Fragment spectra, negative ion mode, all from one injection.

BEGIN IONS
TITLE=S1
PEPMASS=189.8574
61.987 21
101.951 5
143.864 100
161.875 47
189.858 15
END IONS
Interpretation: Unknown. tR 40 s. Energy setting: 30.

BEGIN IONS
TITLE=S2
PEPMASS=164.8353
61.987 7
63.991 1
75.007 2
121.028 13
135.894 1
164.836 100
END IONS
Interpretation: Not annotated. tR 41 s. Energy setting: 30.

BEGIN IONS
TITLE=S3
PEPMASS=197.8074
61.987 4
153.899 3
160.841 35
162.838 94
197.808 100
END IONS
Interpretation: Not annotated. tR 41 s. Energy setting: 30.

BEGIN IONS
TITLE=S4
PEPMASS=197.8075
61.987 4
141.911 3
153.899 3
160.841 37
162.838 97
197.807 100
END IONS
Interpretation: No confident match or formula. tR 45 s. Energy setting: 30.

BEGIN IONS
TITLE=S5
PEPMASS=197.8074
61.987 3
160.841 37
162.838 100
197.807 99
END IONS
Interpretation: Not annotated. tR 49 s. Energy setting: 30.

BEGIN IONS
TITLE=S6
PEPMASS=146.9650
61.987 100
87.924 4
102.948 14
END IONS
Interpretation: No confident match or formula. tR 49 s. Energy setting: 30.

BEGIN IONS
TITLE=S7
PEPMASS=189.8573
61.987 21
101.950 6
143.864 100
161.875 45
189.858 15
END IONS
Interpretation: Unknown. tR 51 s. Energy setting: 30.

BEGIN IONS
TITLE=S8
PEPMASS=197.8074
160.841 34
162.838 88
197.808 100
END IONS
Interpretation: Unknown. tR 56 s. Energy setting: 30.

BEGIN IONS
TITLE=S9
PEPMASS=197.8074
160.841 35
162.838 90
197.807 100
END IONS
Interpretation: Not annotated. tR 59 s. Energy setting: 30.

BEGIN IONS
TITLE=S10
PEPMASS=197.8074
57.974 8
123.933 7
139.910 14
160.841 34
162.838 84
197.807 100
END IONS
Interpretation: No confident match or formula. tR 63 s. Energy setting: 30.

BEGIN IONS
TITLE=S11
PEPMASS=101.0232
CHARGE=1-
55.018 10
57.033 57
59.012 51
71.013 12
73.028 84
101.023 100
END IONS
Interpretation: The ion is C4H5O3-. Estimated probability 0.97. tR 74 s. Energy setting: 30.

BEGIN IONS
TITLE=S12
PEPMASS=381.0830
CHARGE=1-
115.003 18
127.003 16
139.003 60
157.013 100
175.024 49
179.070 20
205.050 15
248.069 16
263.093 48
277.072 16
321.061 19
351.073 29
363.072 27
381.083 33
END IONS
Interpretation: The ion is C17H17O10-. Estimated probability 0.99. tR 77 s. Energy setting: 30.

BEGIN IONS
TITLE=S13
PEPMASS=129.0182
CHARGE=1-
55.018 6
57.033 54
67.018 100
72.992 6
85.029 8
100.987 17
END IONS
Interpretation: The ion is C5H5O4-. Estimated probability 1.00. tR 77 s. Energy setting: 30.

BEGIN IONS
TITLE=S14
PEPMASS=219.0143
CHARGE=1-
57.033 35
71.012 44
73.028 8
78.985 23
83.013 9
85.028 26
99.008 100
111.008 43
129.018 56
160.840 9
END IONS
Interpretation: The ion is C7H7O8-. Estimated probability 0.99. tR 80 s. Energy setting: 30.

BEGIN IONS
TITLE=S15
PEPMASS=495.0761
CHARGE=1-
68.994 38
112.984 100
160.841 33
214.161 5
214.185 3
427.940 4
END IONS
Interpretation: C19H18F3O12-; most likely C17H18O10 as [M+CF3COO]-. No structure assigned. This ion alone may not settle the call. Estimated probability 0.92. tR 81 s. Energy setting: 30.

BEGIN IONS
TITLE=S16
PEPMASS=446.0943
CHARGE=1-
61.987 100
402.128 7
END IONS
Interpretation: Unknown. tR 83 s. Energy setting: 30.

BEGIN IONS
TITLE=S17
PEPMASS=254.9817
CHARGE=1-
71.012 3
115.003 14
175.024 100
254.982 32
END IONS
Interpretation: C6H7O9S-; most likely C6H8O9S as [M-H]-. No structure assigned. Estimated probability 0.99. tR 84 s. Energy setting: 30.
Candidates for C6H8O9S [M-H]-, with the chance of each: ascorbic acid 2-sulfate, O=C1OC(C(O)CO)C(O)=C1OS(=O)(=O)O: 26%; Ascorbic acid 3-sulfate, O=C1OC(C(O)CO)C(OS(=O)(=O)O)=C1O: 8%; something else: 66%

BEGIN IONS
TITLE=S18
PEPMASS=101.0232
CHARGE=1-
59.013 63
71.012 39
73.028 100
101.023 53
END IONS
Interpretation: The ion is C4H5O3-. Estimated probability 0.91. tR 85 s. Energy setting: 30.

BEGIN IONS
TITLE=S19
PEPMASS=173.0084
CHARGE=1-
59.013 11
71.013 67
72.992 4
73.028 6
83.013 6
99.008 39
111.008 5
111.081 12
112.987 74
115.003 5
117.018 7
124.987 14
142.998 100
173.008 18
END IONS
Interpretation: [M-H]-, C6H6O6, O1C(=O)C(=O)C(=O)C1C(O)CO, Dehydroascorbic acid [level 2]. tR 86 s. Energy setting: 30.

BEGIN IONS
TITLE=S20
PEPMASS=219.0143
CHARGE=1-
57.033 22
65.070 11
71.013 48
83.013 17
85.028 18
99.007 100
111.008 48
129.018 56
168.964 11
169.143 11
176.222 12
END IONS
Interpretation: The ion is C7H7O8-. Estimated probability 0.99. tR 86 s. Energy setting: 30.

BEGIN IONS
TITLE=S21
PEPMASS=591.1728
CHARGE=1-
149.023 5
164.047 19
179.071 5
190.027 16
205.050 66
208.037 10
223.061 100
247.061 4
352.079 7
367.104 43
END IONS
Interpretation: The ion is C28H31O14-. Estimated probability 0.99. tR 87 s. Energy setting: 30.

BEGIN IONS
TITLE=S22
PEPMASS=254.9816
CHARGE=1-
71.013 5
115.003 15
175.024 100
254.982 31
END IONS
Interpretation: C6H7O9S-; most likely C6H8O9S as [M-H]-. No structure assigned. Estimated probability 0.99. tR 87 s. Energy setting: 30.
Candidates for C6H8O9S [M-H]-, with the chance of each: ascorbic acid 2-sulfate, O=C1OC(C(O)CO)C(O)=C1OS(=O)(=O)O: 26%; Ascorbic acid 3-sulfate, O=C1OC(C(O)CO)C(OS(=O)(=O)O)=C1O: 8%; something else: 66%

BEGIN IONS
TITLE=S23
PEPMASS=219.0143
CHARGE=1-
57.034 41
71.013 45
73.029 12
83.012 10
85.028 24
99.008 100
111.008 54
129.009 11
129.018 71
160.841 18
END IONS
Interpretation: The ion is C7H7O8-. Estimated probability 0.99. tR 90 s. Energy setting: 30.

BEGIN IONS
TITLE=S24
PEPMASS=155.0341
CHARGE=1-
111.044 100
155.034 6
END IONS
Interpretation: The ion is C7H7O4-. This ion alone may not settle the call. Estimated probability 0.94. tR 92 s. Energy setting: 30.

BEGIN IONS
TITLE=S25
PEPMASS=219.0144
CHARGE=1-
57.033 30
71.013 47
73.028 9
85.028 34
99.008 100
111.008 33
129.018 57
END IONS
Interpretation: The ion is C7H7O8-. Estimated probability 0.99. tR 93 s. Energy setting: 30.

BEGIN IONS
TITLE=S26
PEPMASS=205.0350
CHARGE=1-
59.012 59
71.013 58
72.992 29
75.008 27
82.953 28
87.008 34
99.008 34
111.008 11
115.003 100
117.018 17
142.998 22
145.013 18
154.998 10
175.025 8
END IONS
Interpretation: The ion is C7H9O7-. Estimated probability 1.00. tR 96 s. Energy setting: 30.

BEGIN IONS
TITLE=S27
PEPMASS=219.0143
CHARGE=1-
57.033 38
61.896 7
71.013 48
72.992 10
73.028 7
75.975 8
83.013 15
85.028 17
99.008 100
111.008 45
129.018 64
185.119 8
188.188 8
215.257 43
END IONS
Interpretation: The ion is C7H7O8-. Estimated probability 0.99. tR 97 s. Energy setting: 30.

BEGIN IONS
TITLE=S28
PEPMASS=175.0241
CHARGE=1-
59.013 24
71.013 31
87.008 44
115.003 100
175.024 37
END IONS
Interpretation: [M-H]-, C6H8O6, O=C1OC(C(O)CO)C(O)=C1O, Ascorbic acid [level 2] The spectrum does not separate it from OCC(O)c1oc(O)c(O)c1O. Compound class: Organoheterocyclic compounds / Dihydrofurans. tR 98 s. Energy setting: 30.

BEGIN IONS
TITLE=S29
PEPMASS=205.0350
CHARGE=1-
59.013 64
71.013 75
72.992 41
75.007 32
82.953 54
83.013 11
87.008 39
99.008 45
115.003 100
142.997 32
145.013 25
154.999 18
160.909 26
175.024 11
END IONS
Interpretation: The ion is C7H9O7-. Estimated probability 1.00. tR 99 s. Energy setting: 30.

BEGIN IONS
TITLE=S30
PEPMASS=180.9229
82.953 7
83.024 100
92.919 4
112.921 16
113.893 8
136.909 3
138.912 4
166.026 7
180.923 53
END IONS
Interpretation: No confident match or formula. tR 99 s. Energy setting: 30.

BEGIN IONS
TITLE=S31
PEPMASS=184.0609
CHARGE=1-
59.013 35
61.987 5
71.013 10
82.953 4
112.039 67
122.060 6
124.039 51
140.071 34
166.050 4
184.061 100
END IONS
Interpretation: The ion is C8H10NO4-. Estimated probability 1.00. tR 100 s. Energy setting: 30.

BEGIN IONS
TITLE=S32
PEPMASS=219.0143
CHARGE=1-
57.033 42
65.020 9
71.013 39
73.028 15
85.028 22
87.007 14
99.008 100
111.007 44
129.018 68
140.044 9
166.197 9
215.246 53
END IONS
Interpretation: The ion is C7H7O8-. Estimated probability 0.99. tR 101 s. Energy setting: 30.

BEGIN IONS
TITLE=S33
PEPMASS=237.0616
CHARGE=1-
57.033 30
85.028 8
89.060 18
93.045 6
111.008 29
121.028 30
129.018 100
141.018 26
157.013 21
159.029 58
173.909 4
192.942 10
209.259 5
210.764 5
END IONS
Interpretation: The ion is C8H13O8-. Estimated probability 0.99. tR 101 s. Energy setting: 30.

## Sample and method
Organism or sample type: Arabidopsis thaliana
Instrument: Thermo Q Exactive HF hybrid Orbitrap
Sample: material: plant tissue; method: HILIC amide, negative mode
Title: Arabidopsis Nit1 knockout metabolomics
Repository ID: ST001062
